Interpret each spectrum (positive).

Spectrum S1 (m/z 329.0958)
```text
productMz=56.965, i=1
productMz=182.043, i=5, annotation=C6H9NNaO4+ loss of C5H9NO4
productMz=195.111, i=1, annotation=C8H16N2NaO2+ loss of C3H2O6
productMz=196.059, i=4, annotation=C7H11NNaO4+ loss of C4H7NO4
productMz=225.055, i=3
productMz=243.066, i=3
productMz=269.045, i=2
productMz=271.090, i=7, annotation=C9H16N2NaO6+ loss of C2H2O2
productMz=287.055, i=4
productMz=329.096, i=100, annotation=C11H18N2NaO8+ precursor
```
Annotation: Likely formula C11H18N2O8 ([M+Na]+, ion C11H18N2NaO8+). Estimated probability 0.99. tR 0.9 min.
Chance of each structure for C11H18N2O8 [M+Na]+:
- O=C(O)CN(CCCN(CC(=O)O)CC(=O)O)CC(=O)O 19%
- CC(CN(CC(=O)O)CC(=O)O)N(CC(=O)O)CC(=O)O 7%
- COC(=O)CN(CCN(CC(=O)O)CC(=O)O)CC(=O)O (in silico) 3%
- something else 71%

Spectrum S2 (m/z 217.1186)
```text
productMz=70.066, i=44, annotation=C4H8N+ loss of C5H9NO4
productMz=85.029, i=39, annotation=C4H5O2+ loss of C5H12N2O2
productMz=99.044, i=18, annotation=C5H7O2+ loss of C4H10N2O2
productMz=102.055, i=13, annotation=C4H8NO2+ loss of C5H9NO2
productMz=112.076, i=84, annotation=C6H10NO+ loss of C3H7NO3
productMz=130.050, i=100, annotation=C5H8NO3+ loss of C4H9NO
productMz=143.082, i=9, annotation=C6H11N2O2+ loss of C3H6O2
productMz=157.097, i=12, annotation=C7H13N2O2+ loss of C2H4O2
productMz=175.108, i=12, annotation=C7H15N2O3+ loss of C2H2O
productMz=189.087, i=10, annotation=C7H13N2O4+ loss of C2H4
```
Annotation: Likely formula C9H16N2O4 ([M+H]+, ion C9H17N2O4+). Estimated probability 0.97. tR 1.1 min.
Chance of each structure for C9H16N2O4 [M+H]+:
- 2,5-Bis(acetylamino)pentanoic acid, CC(=O)NCCCC(NC(C)=O)C(=O)O 29%
- N-acetyltheanine, CCNC(=O)CCC(NC(C)=O)C(=O)O 8%
- something else 63%

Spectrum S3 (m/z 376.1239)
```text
productMz=99.861, i=4
productMz=137.060, i=10, annotation=C8H9O2+
productMz=165.055, i=100, annotation=C9H9O3+
productMz=166.058, i=11
productMz=183.066, i=49, annotation=C9H11O4+ loss of C6H11NO6
productMz=184.069, i=7
productMz=243.066, i=8, annotation=C14H11O4+ loss of CH11NO6
productMz=269.045, i=4
productMz=287.055, i=8
productMz=331.045, i=13
```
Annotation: Likely formula C15H18O10 ([M+NH4]+, ion C15H22NO10+). Likely class: Organooxygen compounds. Estimated probability 0.96. tR 2.5 min.
Chance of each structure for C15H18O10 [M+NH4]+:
- O=C(O)CCc1cc(O)cc(OC2OC(C(=O)O)C(O)C(O)C2O)c1 8%
- O=C(CCc1cc(O)cc(O)c1)OC1OC(C(=O)O)C(O)C(O)C1O (in silico) 3%
- something else 89%

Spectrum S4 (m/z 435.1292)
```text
productMz=85.029, i=9, annotation=C4H5O2+
productMz=91.891, i=7
productMz=121.065, i=28, annotation=C8H9O+
productMz=149.024, i=7, annotation=C8H5O3+
productMz=149.060, i=100, annotation=C9H9O2+
productMz=150.063, i=7
productMz=165.055, i=24, annotation=C9H9O3+
productMz=259.097, i=56, annotation=C15H15O4+ loss of C6H8O6
productMz=260.100, i=9
productMz=315.080, i=6
```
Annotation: Likely formula C21H22O10 ([M+H]+, ion C21H23O10+). Estimated probability 0.93. tR 4.2 min.
Chance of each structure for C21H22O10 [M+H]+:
- CC(C(=O)c1ccc(OC2OC(C(=O)O)C(O)C(O)C2O)cc1O)c1ccc(O)cc1 23%
- something else 77%

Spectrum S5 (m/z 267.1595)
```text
productMz=109.065, i=83, annotation=C7H9O+ loss of C8H14O3
productMz=121.101, i=39, annotation=C9H13+ loss of C6H10O4
productMz=123.081, i=100, annotation=C8H11O+ loss of C7H12O3
productMz=143.107, i=16, annotation=C8H15O2+ loss of C7H8O2
productMz=163.112, i=23, annotation=C11H15O+ loss of C4H8O3
productMz=169.086, i=84, annotation=C9H13O3+ loss of C6H10O
productMz=170.090, i=18
productMz=184.100, i=42
productMz=185.133, i=15, annotation=C14H17+ loss of CH6O4
productMz=267.159, i=18, annotation=C15H23O4+ precursor
```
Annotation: The ion is C15H23O4+. Estimated probability 1.00. tR 4.7 min.

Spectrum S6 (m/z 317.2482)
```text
productMz=69.070, i=13, annotation=C5H9+
productMz=81.070, i=11, annotation=C6H9+
productMz=95.086, i=18, annotation=C7H11+
productMz=97.065, i=100, annotation=C6H9O+
productMz=98.068, i=11
productMz=109.065, i=83, annotation=C7H9O+
productMz=109.101, i=25, annotation=C8H13+
productMz=281.227, i=10, annotation=C21H29+ loss of 2 H2O
productMz=299.237, i=10, annotation=C21H31O+ loss of H2O
productMz=317.248, i=93, annotation=C21H33O2+ precursor
```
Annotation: Likely formula C21H32O2 ([M+H]+, ion C21H33O2+). Estimated probability 0.98. tR 6.1 min.
Chance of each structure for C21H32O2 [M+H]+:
- Calusterone, CC1CC2=CC(=O)CCC2(C)C2CCC3(C)C(CCC3(C)O)C12 30%
- 20-hydroxypregn-4-en-3-one, CC(O)C1CCC2C3CCC4=CC(=O)CCC4(C)C3CCC12C 13%
- CC1CC2=CC(=O)CCC2(C)C2CCC3(C)C(O)CCC3C12C 7%
- Ethyltestosterone, CCC1(O)CCC2C3CCC4=CC(=O)CCC4(C)C3CCC21C 7%
- something else 43%

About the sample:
Organism or sample type: Rattus norvegicus
Mass spectrometer: Q Exactive
Sex: female
Title: Nicotine Feeding Response Metabolomics
